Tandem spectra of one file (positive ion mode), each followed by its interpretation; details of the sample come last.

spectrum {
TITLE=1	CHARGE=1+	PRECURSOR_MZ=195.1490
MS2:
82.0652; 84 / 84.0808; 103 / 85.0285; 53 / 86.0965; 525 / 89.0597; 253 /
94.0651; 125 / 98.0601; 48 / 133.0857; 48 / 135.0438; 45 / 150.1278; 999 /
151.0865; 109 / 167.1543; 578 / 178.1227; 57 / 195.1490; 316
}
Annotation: Ion formula C11H19N2O+; adduct and structure open. Confidence 0.97. Retention 2.7 min.
Peaks:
  82.0652 = C5H8N+
  84.0808 = C5H10N+
  86.0965 = C5H12N+
  94.0651 = C6H8N+
  98.0601 = C5H8NO+
  150.1278 = C10H16N+
  151.0865 = C8H11N2O+
  167.1543 = C10H19N2+
  178.1227 = C11H16NO+
  195.1490 = C11H19N2O+ precursor

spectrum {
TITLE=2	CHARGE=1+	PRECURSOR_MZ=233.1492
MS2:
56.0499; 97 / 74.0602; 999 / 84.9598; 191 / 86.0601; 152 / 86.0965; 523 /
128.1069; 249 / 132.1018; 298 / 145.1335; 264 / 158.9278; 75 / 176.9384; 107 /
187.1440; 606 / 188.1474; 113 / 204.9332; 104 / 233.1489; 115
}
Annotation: Ion C10H21N2O4+, likely [M+H]+ of C10H20N2O4; structure open. Likely class: Carboxylic acids and derivatives. Confidence 0.93. Retention 0.6 min.
Structure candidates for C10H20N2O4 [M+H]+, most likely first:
  Threonylleucine, CC(C)CC(NC(=O)C(N)C(C)O)C(=O)O: 0.17
  Thr-Ile, CCC(C)C(NC(=O)C(N)C(C)O)C(=O)O: 0.08
  other: 0.75
Peaks:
  56.0499 = C3H6N+
  74.0602 = C3H8NO+
  86.0601 = C4H8NO+
  86.0965 = C5H12N+
  128.1069 = C7H14NO+
  132.1018 = C6H14NO2+
  145.1335 = C7H17N2O+
  187.1440 = C9H19N2O2+
  233.1489 = C10H21N2O4+ precursor

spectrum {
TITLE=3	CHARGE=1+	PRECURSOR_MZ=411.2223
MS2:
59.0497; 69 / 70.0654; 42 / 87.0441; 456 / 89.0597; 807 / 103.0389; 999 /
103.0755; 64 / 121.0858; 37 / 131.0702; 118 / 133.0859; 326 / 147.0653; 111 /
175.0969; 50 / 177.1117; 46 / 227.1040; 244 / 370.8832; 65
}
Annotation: Ion C18H35O10+, likely [M+H]+ of C18H34O10; structure open. Confidence 0.90. Retention 2.6 min.
Structure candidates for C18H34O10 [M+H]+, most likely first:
  O=C1COCCOCCOCCOCCOCCOCCOCCOCCO1 (in silico): 0.15
  other: 0.85
Peaks:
  59.0497 = C3H7O+
  87.0441 = C4H7O2+
  89.0597 = C4H9O2+
  103.0389 = C4H7O3+
  103.0755 = C5H11O2+
  131.0702 = C6H11O3+
  147.0653 = C6H11O4+
  175.0969 = C8H15O4+
  177.1117 = C8H17O4+

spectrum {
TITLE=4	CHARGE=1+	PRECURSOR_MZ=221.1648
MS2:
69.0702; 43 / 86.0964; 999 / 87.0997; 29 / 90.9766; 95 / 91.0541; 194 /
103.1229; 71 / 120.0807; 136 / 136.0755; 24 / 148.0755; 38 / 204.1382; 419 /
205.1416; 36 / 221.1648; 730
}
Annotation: Ion C13H21N2O+, likely [M+H]+ of C13H20N2O; structure open. Likely class: Benzene and substituted derivatives. Confidence 0.99. Retention 1.8 min.
Structure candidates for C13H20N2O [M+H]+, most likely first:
  N-(5-aminopentyl)-2-phenylacetamide, NCCCCCNC(=O)Cc1ccccc1 (in silico): 0.23
  other: 0.77
Peaks:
  69.0702 = C5H9+
  86.0964 = C5H12N+
  91.0541 = C7H7+
  103.1229 = C5H15N2+
  120.0807 = C8H10N+
  204.1382 = C13H18NO+
  221.1648 = C13H21N2O+ precursor

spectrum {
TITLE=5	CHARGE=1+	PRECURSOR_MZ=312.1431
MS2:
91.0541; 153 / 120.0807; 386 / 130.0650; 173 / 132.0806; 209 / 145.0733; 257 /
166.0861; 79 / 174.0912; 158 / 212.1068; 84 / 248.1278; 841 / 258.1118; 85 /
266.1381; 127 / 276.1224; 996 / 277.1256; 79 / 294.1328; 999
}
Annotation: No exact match. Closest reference: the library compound, O=CC(NC(Cc1ccccc1)C(=O)O)C(O)C(O)C(O)CO ([M+H]+ 328.1391), shifted by -15.9949 (-O). Ion C15H22NO6+, neutral C15H21NO6. The scaffold is a hypothesis. Retention 0.7 min.
Peaks:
  91.0541 = C7H7+
  120.0807 = C8H10N+
  130.0650 = C9H8N+
  132.0806 = C9H10N+
  166.0861 = C9H12NO2+
  174.0912 = C11H12NO+
  212.1068 = C14H14NO+
  248.1278 = C14H18NO3+
  258.1118 = C15H16NO3+
  266.1381 = C14H20NO4+
  276.1224 = C15H18NO4+
  294.1328 = C15H20NO5+

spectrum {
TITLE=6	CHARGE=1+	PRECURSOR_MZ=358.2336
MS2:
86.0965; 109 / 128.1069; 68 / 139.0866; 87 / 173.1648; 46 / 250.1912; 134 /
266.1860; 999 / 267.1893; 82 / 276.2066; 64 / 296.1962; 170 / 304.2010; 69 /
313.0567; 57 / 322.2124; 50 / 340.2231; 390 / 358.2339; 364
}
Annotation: Tentative composition C17H32N3O5+. Confidence 0.59. Retention 0.5 min.
Peaks:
  86.0965 = C5H12N+
  128.1069 = C7H14NO+
  139.0866 = C7H11N2O+
  173.1648 = C9H21N2O+
  250.1912 = C14H24N3O+
  266.1860 = C14H24N3O2+
  276.2066 = C16H26N3O+
  296.1962 = C15H26N3O3+
  304.2010 = C17H26N3O2+
  322.2124 = C17H28N3O3+
  340.2231 = C17H30N3O4+
  358.2339 = C17H32N3O5+ precursor

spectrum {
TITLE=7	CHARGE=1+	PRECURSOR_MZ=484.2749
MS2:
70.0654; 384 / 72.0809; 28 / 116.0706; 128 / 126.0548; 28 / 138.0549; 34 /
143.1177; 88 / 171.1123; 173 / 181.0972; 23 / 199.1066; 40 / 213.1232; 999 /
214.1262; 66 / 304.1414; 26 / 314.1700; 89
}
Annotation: Ion C22H38N5O7+, likely [M+H]+ of C22H37N5O7; structure open. Likely class: Polypeptides. Confidence 0.99. Retention 1.9 min.
Structure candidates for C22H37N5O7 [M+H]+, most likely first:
  CC(N)C(=O)NC(C(=O)NC(C(=O)N1CCCC1C(=O)N1CCCC1C(=O)O)C(C)O)C(C)C (in silico): 0.16
  other: 0.84
Peaks:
  70.0654 = C4H8N+
  116.0706 = C5H10NO2+
  143.1177 = C7H15N2O+
  171.1123 = C8H15N2O2+
  213.1232 = C10H17N2O3+
  314.1700 = C14H24N3O5+

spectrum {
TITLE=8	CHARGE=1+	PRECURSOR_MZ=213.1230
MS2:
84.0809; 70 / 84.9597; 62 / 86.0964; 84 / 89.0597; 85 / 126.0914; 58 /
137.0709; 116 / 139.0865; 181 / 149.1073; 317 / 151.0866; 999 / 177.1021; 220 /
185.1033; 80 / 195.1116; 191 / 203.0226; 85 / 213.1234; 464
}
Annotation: Ion C10H17N2O3+, likely [M+H]+ of C10H16N2O3; structure open. Confidence 0.97. Retention 0.6 min.
Peaks:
  84.0809 = C5H10N+
  86.0964 = C5H12N+
  89.0597 = C4H9O2+
  126.0914 = C7H12NO+
  137.0709 = C7H9N2O+
  139.0865 = C7H11N2O+
  149.1073 = C9H13N2+
  151.0866 = C8H11N2O+
  177.1021 = C10H13N2O+
  213.1234 = C10H17N2O3+ precursor

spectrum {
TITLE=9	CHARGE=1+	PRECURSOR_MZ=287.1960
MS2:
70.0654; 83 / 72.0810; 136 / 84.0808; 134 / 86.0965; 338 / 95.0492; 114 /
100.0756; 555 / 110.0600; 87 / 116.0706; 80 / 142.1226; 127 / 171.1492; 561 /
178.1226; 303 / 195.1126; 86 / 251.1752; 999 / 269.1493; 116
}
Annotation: Ion C14H27N2O4+, likely [M+H]+ of C14H26N2O4; structure open. Confidence 0.81. Retention 0.5 min.
Peaks:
  70.0654 = C4H8N+
  72.0810 = C4H10N+
  84.0808 = C5H10N+
  86.0965 = C5H12N+
  95.0492 = C6H7O+
  100.0756 = C5H10NO+
  110.0600 = C6H8NO+
  116.0706 = C5H10NO2+
  142.1226 = C8H16NO+
  171.1492 = C9H19N2O+
  178.1226 = C11H16NO+
  251.1752 = C14H23N2O2+

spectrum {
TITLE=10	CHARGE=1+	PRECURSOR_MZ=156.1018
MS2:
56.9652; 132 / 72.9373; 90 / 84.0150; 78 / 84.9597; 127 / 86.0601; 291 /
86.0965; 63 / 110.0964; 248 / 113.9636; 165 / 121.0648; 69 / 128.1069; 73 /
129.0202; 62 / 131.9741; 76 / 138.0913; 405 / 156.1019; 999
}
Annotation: Ion formula C8H14NO2+; adduct and structure open. Confidence 0.99. Retention 0.9 min.
Peaks:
  86.0601 = C4H8NO+
  86.0965 = C5H12N+
  110.0964 = C7H12N+
  121.0648 = C8H9O+
  128.1069 = C7H14NO+
  138.0913 = C8H12NO+
  156.1019 = C8H14NO2+ precursor

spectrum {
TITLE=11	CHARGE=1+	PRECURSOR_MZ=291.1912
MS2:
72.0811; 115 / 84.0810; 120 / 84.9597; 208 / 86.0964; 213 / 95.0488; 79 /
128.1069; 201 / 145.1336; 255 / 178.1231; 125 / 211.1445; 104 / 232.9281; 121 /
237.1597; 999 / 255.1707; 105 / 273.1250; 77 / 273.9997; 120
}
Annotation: Ion C13H27N2O5+, likely [M+H]+ of C13H26N2O5; structure open. Confidence 0.90. Retention 1.2 min.
Peaks:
  72.0811 = C4H10N+
  84.0810 = C5H10N+
  86.0964 = C5H12N+
  95.0488 = C6H7O+
  128.1069 = C7H14NO+
  145.1336 = C7H17N2O+
  178.1231 = C11H16NO+
  211.1445 = C11H19N2O2+
  237.1597 = C13H21N2O2+
  255.1707 = C13H23N2O3+

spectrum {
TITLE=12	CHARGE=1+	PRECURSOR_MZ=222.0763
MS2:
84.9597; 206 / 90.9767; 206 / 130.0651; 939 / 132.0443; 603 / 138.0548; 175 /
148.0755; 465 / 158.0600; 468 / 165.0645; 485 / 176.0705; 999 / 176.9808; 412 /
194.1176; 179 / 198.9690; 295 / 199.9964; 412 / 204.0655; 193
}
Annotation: Ion C11H12NO4+, likely [M+H]+ of C11H11NO4; structure open. Confidence 0.98. Retention 1.3 min.
Peaks:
  130.0651 = C9H8N+
  132.0443 = C8H6NO+
  138.0548 = C7H8NO2+
  148.0755 = C9H10NO+
  158.0600 = C10H8NO+
  176.0705 = C10H10NO2+
  204.0655 = C11H10NO3+

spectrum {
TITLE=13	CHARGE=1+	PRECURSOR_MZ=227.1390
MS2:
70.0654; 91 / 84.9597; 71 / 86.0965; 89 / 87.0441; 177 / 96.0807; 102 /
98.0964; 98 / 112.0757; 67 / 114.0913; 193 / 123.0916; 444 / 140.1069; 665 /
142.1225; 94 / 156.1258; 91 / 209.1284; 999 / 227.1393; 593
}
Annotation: Ion C11H19N2O3+, likely [M+H]+ of C11H18N2O3; structure open. Confidence 0.84. Retention 0.6 min.
Peaks:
  70.0654 = C4H8N+
  86.0965 = C5H12N+
  87.0441 = C4H7O2+
  96.0807 = C6H10N+
  98.0964 = C6H12N+
  112.0757 = C6H10NO+
  114.0913 = C6H12NO+
  123.0916 = C7H11N2+
  140.1069 = C8H14NO+
  142.1225 = C8H16NO+
  209.1284 = C11H17N2O2+
  227.1393 = C11H19N2O3+ precursor

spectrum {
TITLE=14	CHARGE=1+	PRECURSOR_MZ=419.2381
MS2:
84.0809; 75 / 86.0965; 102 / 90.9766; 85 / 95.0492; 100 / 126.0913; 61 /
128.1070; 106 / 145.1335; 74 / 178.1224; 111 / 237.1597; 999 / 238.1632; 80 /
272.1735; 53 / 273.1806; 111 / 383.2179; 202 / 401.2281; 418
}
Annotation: Ion C19H35N2O8+, likely [M+H]+ of C19H34N2O8; structure open. Confidence 0.78. Retention 1.2 min.
Peaks:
  84.0809 = C5H10N+
  86.0965 = C5H12N+
  95.0492 = C6H7O+
  126.0913 = C7H12NO+
  128.1070 = C7H14NO+
  145.1335 = C7H17N2O+
  178.1224 = C11H16NO+
  237.1597 = C13H21N2O2+
  273.1806 = C13H25N2O4+
  383.2179 = C19H31N2O6+
  401.2281 = C19H33N2O7+

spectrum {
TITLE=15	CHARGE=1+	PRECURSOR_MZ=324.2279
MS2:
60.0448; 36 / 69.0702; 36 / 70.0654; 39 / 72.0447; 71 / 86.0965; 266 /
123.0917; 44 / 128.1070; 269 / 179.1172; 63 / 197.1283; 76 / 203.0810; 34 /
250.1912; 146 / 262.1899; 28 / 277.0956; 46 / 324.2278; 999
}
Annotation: Tentative composition C17H30N3O3+. Another ion of the same compound would help confirm this. Confidence 0.75. Retention 0.5 min.
Peaks:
  60.0448 = C2H6NO+
  69.0702 = C5H9+
  70.0654 = C4H8N+
  72.0447 = C3H6NO+
  86.0965 = C5H12N+
  123.0917 = C7H11N2+
  128.1070 = C7H14NO+
  179.1172 = C10H15N2O+
  197.1283 = C10H17N2O2+
  250.1912 = C14H24N3O+
  324.2278 = C17H30N3O3+ precursor

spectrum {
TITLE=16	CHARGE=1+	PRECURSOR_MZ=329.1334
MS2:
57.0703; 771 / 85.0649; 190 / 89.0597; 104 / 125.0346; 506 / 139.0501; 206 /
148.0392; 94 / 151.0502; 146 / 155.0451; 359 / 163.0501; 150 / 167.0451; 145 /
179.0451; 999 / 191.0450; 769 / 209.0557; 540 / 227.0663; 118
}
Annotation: Ion C14H21N2O7+, likely [M+H]+ of C14H20N2O7; structure open. Confidence 0.98. Retention 2.4 min.
Peaks:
  57.0703 = C4H9+
  85.0649 = C5H9O+
  89.0597 = C4H9O2+
  125.0346 = C5H5N2O2+
  139.0501 = C6H7N2O2+
  148.0392 = C8H6NO2+
  151.0502 = C7H7N2O2+
  155.0451 = C6H7N2O3+
  163.0501 = C8H7N2O2+
  167.0451 = C7H7N2O3+
  179.0451 = C8H7N2O3+
  209.0557 = C9H9N2O4+
  227.0663 = C9H11N2O5+

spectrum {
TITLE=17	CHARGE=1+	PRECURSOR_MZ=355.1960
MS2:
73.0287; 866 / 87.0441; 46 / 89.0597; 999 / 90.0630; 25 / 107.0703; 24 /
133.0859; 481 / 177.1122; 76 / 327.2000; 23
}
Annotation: Ion C15H31O9+, likely [M+H]+ of C15H30O9; structure open. Confidence 0.98. Retention 2.6 min.
Structure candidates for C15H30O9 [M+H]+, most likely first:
  O=COCCOCCOCCOCCOCCOCCOCCO (in silico): 0.22
  other: 0.78
Peaks:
  73.0287 = C3H5O2+
  87.0441 = C4H7O2+
  89.0597 = C4H9O2+
  177.1122 = C8H17O4+

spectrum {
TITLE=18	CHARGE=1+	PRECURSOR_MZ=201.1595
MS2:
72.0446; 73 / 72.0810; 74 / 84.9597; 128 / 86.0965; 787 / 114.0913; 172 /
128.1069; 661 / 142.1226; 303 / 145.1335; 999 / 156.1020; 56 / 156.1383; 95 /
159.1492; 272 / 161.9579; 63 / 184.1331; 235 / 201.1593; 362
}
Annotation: Ion formula C10H21N2O2+; adduct and structure open. Likely class: Carboxylic acids and derivatives. Confidence 1.00. Retention 1.0 min.
Peaks:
  72.0446 = C3H6NO+
  72.0810 = C4H10N+
  86.0965 = C5H12N+
  114.0913 = C6H12NO+
  128.1069 = C7H14NO+
  142.1226 = C8H16NO+
  145.1335 = C7H17N2O+
  156.1020 = C8H14NO2+
  156.1383 = C9H18NO+
  159.1492 = C8H19N2O+
  184.1331 = C10H18NO2+
  201.1593 = C10H21N2O2+ precursor

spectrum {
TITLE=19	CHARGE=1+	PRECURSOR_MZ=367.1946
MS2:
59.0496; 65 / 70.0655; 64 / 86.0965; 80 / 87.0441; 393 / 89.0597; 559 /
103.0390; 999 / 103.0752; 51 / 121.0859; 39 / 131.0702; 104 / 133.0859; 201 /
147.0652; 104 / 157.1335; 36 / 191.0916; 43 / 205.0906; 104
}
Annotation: Ion C16H31O9+, likely [M+H]+ of C16H30O9; structure open. Confidence 0.92. Retention 2.4 min.
Structure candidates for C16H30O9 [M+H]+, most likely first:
  O=C1COCCOCCOCCOCCOCCOCCOCCO1 (in silico): 0.17
  other: 0.83
Peaks:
  59.0496 = C3H7O+
  87.0441 = C4H7O2+
  89.0597 = C4H9O2+
  103.0390 = C4H7O3+
  103.0752 = C5H11O2+
  131.0702 = C6H11O3+
  147.0652 = C6H11O4+
  191.0916 = C8H15O5+

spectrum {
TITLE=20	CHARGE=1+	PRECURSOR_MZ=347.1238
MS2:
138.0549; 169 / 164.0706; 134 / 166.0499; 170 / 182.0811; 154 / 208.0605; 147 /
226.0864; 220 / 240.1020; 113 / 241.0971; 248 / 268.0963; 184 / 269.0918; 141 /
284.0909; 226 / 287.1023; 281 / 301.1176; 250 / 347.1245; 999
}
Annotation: Ion C17H19N2O6+, likely [M+H]+ of C17H18N2O6; structure open. Confidence 0.81. Retention 2.5 min.
Peaks:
  138.0549 = C7H8NO2+
  164.0706 = C9H10NO2+
  166.0499 = C8H8NO3+
  182.0811 = C9H12NO3+
  208.0605 = C10H10NO4+
  226.0864 = C14H12NO2+
  240.1020 = C15H14NO2+
  241.0971 = C14H13N2O2+
  268.0963 = C16H14NO3+
  269.0918 = C15H13N2O3+
  284.0909 = C16H14NO4+
  287.1023 = C15H15N2O4+
  301.1176 = C16H17N2O4+
  347.1245 = C17H19N2O6+ precursor

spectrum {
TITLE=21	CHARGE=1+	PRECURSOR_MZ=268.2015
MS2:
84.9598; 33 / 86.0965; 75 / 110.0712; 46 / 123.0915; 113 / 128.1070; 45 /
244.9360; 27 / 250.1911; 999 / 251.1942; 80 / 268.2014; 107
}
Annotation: Tentative composition C14H26N3O2+. Confidence 0.81. Retention 1.5 min.
Peaks:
  86.0965 = C5H12N+
  110.0712 = C5H8N3+
  123.0915 = C7H11N2+
  128.1070 = C7H14NO+
  250.1911 = C14H24N3O+
  268.2014 = C14H26N3O2+ precursor

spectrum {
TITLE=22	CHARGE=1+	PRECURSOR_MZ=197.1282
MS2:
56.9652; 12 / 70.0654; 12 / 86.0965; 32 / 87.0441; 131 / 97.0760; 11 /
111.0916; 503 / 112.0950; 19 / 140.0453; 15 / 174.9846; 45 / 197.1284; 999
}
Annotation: Ion formula C10H17N2O2+; adduct and structure open. Confidence 1.00. Retention 0.6 min.
Peaks:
  86.0965 = C5H12N+
  87.0441 = C4H7O2+
  111.0916 = C6H11N2+
  197.1284 = C10H17N2O2+ precursor

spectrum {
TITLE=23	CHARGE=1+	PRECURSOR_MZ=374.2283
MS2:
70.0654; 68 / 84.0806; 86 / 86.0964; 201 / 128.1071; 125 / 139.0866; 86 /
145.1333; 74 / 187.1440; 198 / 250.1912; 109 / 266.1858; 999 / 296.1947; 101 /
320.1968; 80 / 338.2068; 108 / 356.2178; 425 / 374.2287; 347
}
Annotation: Ion formula C17H32N3O6+; adduct and structure open. Confidence 0.99. Retention 0.6 min.
Peaks:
  70.0654 = C4H8N+
  84.0806 = C5H10N+
  86.0964 = C5H12N+
  128.1071 = C7H14NO+
  139.0866 = C7H11N2O+
  145.1333 = C7H17N2O+
  187.1440 = C9H19N2O2+
  250.1912 = C14H24N3O+
  266.1858 = C14H24N3O2+
  320.1968 = C17H26N3O3+
  338.2068 = C17H28N3O4+
  356.2178 = C17H30N3O5+
  374.2287 = C17H32N3O6+ precursor

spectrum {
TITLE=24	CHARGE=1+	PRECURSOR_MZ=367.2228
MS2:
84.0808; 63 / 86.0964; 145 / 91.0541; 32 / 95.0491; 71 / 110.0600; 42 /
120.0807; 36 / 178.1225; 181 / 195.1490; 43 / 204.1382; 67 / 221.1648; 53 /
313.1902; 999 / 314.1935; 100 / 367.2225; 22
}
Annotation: Best formula C19H30N2O5 as [M+H]+; not identified further. Retention 2.5 min.
Peaks:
  84.0808 = C5H10N+
  86.0964 = C5H12N+
  95.0491 = C6H7O+
  110.0600 = C6H8NO+
  178.1225 = C11H16NO+
  195.1490 = C11H19N2O+
  204.1382 = C13H18NO+
  221.1648 = C13H21N2O+
  313.1902 = C19H25N2O2+
  367.2225 = C19H31N2O5+ precursor

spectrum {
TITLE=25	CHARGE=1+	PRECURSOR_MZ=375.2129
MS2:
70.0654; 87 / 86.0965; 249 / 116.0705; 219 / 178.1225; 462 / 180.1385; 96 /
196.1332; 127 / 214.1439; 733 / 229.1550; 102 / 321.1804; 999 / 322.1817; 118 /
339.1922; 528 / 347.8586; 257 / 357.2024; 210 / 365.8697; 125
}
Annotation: Ion C17H31N2O7+, likely [M+H]+ of C17H30N2O7; structure open. Likely class: Carboxylic acids and derivatives. Confidence 0.96. Retention 1.4 min.
Peaks:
  70.0654 = C4H8N+
  86.0965 = C5H12N+
  116.0705 = C5H10NO2+
  178.1225 = C11H16NO+
  180.1385 = C11H18NO+
  196.1332 = C11H18NO2+
  214.1439 = C11H20NO3+
  229.1550 = C11H21N2O3+
  321.1804 = C17H25N2O4+
  339.1922 = C17H27N2O5+
  357.2024 = C17H29N2O6+

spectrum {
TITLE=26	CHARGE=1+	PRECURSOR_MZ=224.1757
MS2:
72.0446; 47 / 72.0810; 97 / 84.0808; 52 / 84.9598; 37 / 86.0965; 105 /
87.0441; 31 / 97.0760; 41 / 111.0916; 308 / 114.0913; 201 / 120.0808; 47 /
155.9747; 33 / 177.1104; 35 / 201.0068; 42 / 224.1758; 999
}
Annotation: Ion formula C12H22N3O+; adduct and structure open. Confidence 0.97. Retention 0.6 min.
Peaks:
  72.0446 = C3H6NO+
  72.0810 = C4H10N+
  84.0808 = C5H10N+
  86.0965 = C5H12N+
  97.0760 = C5H9N2+
  111.0916 = C6H11N2+
  114.0913 = C6H12NO+
  120.0808 = C8H10N+
  224.1758 = C12H22N3O+ precursor

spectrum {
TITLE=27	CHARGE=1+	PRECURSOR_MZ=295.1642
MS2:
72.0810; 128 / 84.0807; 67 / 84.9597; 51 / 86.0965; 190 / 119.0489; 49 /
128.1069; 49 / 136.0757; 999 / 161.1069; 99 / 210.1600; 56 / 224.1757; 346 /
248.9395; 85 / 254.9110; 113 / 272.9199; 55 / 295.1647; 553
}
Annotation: Ion C15H23N2O4+, likely [M+H]+ of C15H22N2O4; structure open. Likely class: Carboxylic acids and derivatives. Confidence 0.93. Retention 2.0 min.
Peaks:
  72.0810 = C4H10N+
  84.0807 = C5H10N+
  86.0965 = C5H12N+
  119.0489 = C8H7O+
  128.1069 = C7H14NO+
  136.0757 = C8H10NO+
  161.1069 = C10H13N2+
  295.1647 = C15H23N2O4+ precursor

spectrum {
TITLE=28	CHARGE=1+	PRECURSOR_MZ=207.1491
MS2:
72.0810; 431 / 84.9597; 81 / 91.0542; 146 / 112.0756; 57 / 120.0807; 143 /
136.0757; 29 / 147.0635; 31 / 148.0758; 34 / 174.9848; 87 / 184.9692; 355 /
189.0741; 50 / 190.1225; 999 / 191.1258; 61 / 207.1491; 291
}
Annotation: Ion C12H19N2O+, likely [M+H]+ of C12H18N2O; structure open. Likely class: Benzene and substituted derivatives. Confidence 0.96. Retention 1.1 min.
Structure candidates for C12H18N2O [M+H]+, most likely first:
  N-(4-aminobutyl)-2-phenylacetamide, NCCCCNC(=O)Cc1ccccc1 (in silico): 0.19
  other: 0.81
Peaks:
  72.0810 = C4H10N+
  91.0542 = C7H7+
  112.0756 = C6H10NO+
  120.0807 = C8H10N+
  190.1225 = C12H16NO+
  207.1491 = C12H19N2O+ precursor

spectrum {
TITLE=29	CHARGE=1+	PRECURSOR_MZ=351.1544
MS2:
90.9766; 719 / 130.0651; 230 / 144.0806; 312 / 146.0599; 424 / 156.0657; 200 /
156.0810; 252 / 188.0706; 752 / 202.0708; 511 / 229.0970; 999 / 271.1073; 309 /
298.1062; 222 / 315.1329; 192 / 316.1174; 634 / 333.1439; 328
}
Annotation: Ion C17H23N2O6+, likely [M+H]+ of C17H22N2O6; structure open. Confidence 0.99. Retention 1.3 min.
Peaks:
  130.0651 = C9H8N+
  144.0806 = C10H10N+
  146.0599 = C9H8NO+
  156.0657 = C7H10NO3+
  156.0810 = C11H10N+
  188.0706 = C11H10NO2+
  202.0708 = C8H12NO5+
  229.0970 = C13H13N2O2+
  271.1073 = C15H15N2O3+
  298.1062 = C17H16NO4+
  315.1329 = C17H19N2O4+
  316.1174 = C17H18NO5+
  333.1439 = C17H21N2O5+

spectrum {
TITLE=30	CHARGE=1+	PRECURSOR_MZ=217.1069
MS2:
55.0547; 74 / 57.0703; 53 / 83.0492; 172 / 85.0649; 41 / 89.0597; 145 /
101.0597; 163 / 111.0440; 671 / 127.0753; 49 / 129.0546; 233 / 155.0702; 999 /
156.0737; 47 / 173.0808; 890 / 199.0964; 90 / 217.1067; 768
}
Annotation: Ion formula C10H17O5+; adduct and structure open. Confidence 0.99. Retention 2.6 min.
Peaks:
  55.0547 = C4H7+
  57.0703 = C4H9+
  83.0492 = C5H7O+
  85.0649 = C5H9O+
  89.0597 = C4H9O2+
  101.0597 = C5H9O2+
  111.0440 = C6H7O2+
  127.0753 = C7H11O2+
  129.0546 = C6H9O3+
  155.0702 = C8H11O3+
  173.0808 = C8H13O4+
  199.0964 = C10H15O4+
  217.1067 = C10H17O5+ precursor

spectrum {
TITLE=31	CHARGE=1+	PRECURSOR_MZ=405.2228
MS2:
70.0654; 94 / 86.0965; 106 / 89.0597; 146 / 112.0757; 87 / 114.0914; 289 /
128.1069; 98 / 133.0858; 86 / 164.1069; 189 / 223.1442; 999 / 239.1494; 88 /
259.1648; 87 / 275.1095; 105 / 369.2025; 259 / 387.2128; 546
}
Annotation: Formula only (level 4): C18H32N2O8, [M+H]+. Retention 0.6 min.
Peaks:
  70.0654 = C4H8N+
  86.0965 = C5H12N+
  89.0597 = C4H9O2+
  112.0757 = C6H10NO+
  114.0914 = C6H12NO+
  128.1069 = C7H14NO+
  164.1069 = C10H14NO+
  223.1442 = C12H19N2O2+
  239.1494 = C10H23O6+
  259.1648 = C12H23N2O4+
  369.2025 = C18H29N2O6+
  387.2128 = C18H31N2O7+

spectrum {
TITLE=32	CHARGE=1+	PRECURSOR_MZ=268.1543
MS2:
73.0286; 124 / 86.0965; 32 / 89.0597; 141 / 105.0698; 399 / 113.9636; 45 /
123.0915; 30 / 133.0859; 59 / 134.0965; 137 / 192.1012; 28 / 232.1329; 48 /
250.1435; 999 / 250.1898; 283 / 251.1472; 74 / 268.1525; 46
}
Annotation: Ion formula C14H22NO4+; adduct and structure open. Confidence 1.00. Retention 1.8 min.
Peaks:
  73.0286 = C3H5O2+
  105.0698 = C8H9+
  134.0965 = C9H12N+
  232.1329 = C14H18NO2+
  250.1435 = C14H20NO3+
  268.1525 = C14H22NO4+ precursor

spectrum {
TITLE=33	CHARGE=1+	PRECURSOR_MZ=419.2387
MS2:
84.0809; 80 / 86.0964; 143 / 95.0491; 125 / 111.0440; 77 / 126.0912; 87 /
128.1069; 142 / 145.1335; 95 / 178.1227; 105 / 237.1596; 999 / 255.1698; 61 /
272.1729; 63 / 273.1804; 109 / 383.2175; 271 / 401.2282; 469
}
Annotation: Ion C19H35N2O8+, likely [M+H]+ of C19H34N2O8; structure open. Confidence 0.77. Retention 0.6 min.
Peaks:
  84.0809 = C5H10N+
  86.0964 = C5H12N+
  95.0491 = C6H7O+
  111.0440 = C6H7O2+
  126.0912 = C7H12NO+
  128.1069 = C7H14NO+
  145.1335 = C7H17N2O+
  178.1227 = C11H16NO+
  237.1596 = C13H21N2O2+
  255.1698 = C13H23N2O3+
  273.1804 = C13H25N2O4+
  383.2175 = C19H31N2O6+
  401.2282 = C19H33N2O7+

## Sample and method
Organism or sample type: Homo sapiens
MS platform: Q Exactive
Study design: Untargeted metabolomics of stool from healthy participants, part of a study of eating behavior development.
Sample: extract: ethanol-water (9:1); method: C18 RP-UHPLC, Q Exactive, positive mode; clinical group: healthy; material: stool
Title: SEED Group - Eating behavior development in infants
